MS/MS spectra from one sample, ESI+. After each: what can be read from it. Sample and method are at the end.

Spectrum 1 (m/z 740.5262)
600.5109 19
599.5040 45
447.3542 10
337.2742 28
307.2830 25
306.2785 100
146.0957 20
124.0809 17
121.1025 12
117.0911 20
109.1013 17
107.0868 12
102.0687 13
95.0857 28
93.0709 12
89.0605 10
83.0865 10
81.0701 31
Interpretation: Fragments are those of a phosphatidylethanolamine. Mass fits PE 36:4, C41H74NO8P, as [M+H]+. Only the total of carbons and double bonds is known. tR 6.3 min.
Peak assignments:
  81.0701 C6H9+
  83.0865 C6H11+
  93.0709 C7H9+
  95.0857 C7H11+
  109.1013 C8H13+
  117.0911 C6H13O2+
  146.0957 C10H12N+
  306.2785 C20H36NO+
  337.2742 C21H37O3+
  599.5040 C39H67O4+
  600.5109 C35H71NO4P+

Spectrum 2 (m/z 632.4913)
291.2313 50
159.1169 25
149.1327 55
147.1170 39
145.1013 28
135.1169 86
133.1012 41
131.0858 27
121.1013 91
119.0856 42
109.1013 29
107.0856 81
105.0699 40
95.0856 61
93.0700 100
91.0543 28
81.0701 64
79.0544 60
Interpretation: Level 4: C38H65NO6 | [M+H]+. tR 6.3 min.
Peak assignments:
  79.0544 C6H7+
  81.0701 C6H9+
  91.0543 C7H7+
  93.0700 C7H9+
  95.0856 C7H11+
  105.0699 C8H9+
  107.0856 C8H11+
  109.1013 C8H13+
  119.0856 C9H11+
  121.1013 C9H13+
  131.0858 C10H11+
  133.1012 C10H13+
  135.1169 C10H15+
  145.1013 C11H13+
  147.1170 C11H15+
  149.1327 C11H17+
  159.1169 C12H15+
  291.2313 C19H31O2+

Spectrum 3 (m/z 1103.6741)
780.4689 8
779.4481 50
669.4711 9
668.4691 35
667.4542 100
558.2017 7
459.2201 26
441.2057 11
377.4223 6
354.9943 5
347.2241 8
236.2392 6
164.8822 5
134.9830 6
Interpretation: Unassigned. tR 6.4 min.

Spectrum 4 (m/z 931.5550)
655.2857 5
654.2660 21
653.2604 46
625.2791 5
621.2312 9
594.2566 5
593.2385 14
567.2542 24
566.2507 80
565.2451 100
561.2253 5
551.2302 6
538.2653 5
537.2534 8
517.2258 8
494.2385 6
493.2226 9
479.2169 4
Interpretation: Unknown. tR 6.4 min.

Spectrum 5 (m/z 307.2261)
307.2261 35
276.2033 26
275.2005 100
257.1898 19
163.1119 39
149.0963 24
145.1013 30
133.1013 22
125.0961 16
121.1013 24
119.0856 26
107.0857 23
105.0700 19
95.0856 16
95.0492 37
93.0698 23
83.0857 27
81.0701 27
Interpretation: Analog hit: FA 18:2;O3 | [M+H-2H2O]+ | delta +14.0157 | +CH2. Ion formula C19H31O3+. Reads as one more CH2 (methylated form or homolog). The formula is firmer than the structure. tR 6.4 min.
Peak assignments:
  81.0701 C6H9+
  83.0857 C6H11+
  93.0698 C7H9+
  95.0492 C6H7O+
  95.0856 C7H11+
  105.0700 C8H9+
  107.0857 C8H11+
  119.0856 C9H11+
  121.1013 C9H13+
  125.0961 C8H13O+
  133.1013 C10H13+
  145.1013 C11H13+
  149.0963 C10H13O+
  163.1119 C11H15O+
  257.1898 C18H25O+
  275.2005 C18H27O2+
  307.2261 C19H31O3+ (precursor)

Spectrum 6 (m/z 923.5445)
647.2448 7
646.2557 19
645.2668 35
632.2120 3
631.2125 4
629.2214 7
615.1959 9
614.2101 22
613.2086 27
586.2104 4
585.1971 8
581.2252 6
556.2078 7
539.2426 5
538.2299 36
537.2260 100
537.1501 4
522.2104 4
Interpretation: Not annotated. tR 6.4 min.

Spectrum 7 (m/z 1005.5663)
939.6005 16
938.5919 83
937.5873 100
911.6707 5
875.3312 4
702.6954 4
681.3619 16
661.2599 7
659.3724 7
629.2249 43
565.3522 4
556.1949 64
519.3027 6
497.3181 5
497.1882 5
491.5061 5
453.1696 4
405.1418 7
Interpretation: No confident match or formula. tR 6.5 min.

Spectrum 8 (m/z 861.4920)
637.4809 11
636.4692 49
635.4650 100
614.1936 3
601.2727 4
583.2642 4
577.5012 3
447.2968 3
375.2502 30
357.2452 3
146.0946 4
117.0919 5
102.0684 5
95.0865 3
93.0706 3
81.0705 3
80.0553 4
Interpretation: Not annotated. tR 6.6 min.

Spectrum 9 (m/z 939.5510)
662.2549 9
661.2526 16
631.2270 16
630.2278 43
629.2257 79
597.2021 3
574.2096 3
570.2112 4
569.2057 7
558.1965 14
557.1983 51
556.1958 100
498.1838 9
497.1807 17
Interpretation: No annotation. tR 6.6 min.

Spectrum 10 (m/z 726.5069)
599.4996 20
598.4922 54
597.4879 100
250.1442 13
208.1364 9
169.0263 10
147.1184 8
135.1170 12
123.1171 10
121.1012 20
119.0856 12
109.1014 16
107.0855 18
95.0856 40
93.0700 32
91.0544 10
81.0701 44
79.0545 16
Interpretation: Composition C40H73NO8P+; not identified further. Estimated probability 0.98. tR 6.6 min.
Peak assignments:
  79.0545 C6H7+
  81.0701 C6H9+
  91.0544 C7H7+
  93.0700 C7H9+
  95.0856 C7H11+
  107.0855 C8H11+
  109.1014 C8H13+
  119.0856 C9H11+
  121.1012 C9H13+
  123.1171 C9H15+
  135.1170 C10H15+
  169.0263 C4H10O5P+
  250.1442 C14H20NO3+
  598.4922 C35H69NO4P+
  599.4996 C39H67O4+

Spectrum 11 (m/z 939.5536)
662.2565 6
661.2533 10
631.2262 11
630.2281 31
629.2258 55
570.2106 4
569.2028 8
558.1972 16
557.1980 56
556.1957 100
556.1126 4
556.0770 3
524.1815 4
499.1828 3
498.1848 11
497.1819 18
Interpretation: Unassigned. tR 6.7 min.

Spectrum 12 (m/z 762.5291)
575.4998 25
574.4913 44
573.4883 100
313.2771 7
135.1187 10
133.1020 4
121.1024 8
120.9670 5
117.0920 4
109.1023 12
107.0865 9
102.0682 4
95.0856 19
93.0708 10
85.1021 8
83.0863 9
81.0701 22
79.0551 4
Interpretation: phosphatidylglycerol (or its isomer BMP); PG 34:3; C40H73O10P; [M+NH4]+. tR 6.7 min.
Peak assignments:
  79.0551 C6H7+
  81.0701 C6H9+
  83.0863 C6H11+
  85.1021 C6H13+
  93.0708 C7H9+
  95.0856 C7H11+
  107.0865 C8H11+
  573.4883 C37H65O4+
  575.4998 C37H67O4+

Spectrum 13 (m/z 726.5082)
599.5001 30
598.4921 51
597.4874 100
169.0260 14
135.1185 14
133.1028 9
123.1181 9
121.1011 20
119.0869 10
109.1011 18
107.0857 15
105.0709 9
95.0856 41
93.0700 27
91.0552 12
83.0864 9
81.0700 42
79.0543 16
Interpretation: Composition C40H73NO8P+; not identified further. Likely class: Glycerophospholipids. Estimated probability 0.98. tR 6.7 min.
Peak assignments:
  79.0543 C6H7+
  81.0700 C6H9+
  83.0864 C6H11+
  91.0552 C7H7+
  93.0700 C7H9+
  95.0856 C7H11+
  105.0709 C8H9+
  107.0857 C8H11+
  109.1011 C8H13+
  121.1011 C9H13+
  169.0260 C4H10O5P+
  598.4921 C35H69NO4P+
  599.5001 C39H67O4+

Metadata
Species: Zea mays with Bacillus subtilis
Mass spectrometer: Q-Exactive
Preparation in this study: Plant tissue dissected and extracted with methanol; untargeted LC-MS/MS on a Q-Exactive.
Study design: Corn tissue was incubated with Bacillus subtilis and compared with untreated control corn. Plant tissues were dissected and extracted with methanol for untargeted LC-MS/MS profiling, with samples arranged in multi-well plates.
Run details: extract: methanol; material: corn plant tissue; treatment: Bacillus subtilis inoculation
Study: Corn-Bacillus Interaction V
MassIVE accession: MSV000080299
